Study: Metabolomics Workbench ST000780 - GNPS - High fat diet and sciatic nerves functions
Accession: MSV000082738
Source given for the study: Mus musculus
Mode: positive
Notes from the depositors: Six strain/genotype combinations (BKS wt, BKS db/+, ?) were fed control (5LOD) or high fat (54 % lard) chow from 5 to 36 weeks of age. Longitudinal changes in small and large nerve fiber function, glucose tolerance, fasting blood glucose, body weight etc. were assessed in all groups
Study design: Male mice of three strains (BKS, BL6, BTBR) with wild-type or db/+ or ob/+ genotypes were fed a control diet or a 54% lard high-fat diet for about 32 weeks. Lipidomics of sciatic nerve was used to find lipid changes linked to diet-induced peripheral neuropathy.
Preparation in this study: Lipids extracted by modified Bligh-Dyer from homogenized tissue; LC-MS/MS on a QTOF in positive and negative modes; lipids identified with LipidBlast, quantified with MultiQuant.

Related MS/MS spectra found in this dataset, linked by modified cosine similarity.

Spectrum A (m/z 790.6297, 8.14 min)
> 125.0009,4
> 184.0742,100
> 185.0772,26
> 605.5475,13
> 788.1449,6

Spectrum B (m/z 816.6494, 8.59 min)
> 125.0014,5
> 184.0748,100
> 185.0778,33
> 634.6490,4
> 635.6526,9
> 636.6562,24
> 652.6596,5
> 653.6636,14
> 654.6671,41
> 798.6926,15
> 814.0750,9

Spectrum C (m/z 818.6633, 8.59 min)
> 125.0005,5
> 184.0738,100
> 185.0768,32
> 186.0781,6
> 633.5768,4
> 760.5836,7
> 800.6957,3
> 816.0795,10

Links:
C - A: 28.0336 (+C2H4)
C - B: 2.0139 (+H2)

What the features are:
C: Fragments are those of a phosphatidylcholine. Mass fits PC 38:0, C46H92NO8P, as [M+H]+. Only the total of carbons and double bonds is known.
A: [M+H]+ of PC 36:0, C44H88NO8P (rule-based lipid annotation).
B: Peaks explained: 652.6596 C42H86NO3+, 184.0748 C5H15NO4P+. Level 3: PC 38:1 | C46H90NO8P | [M+H]+.
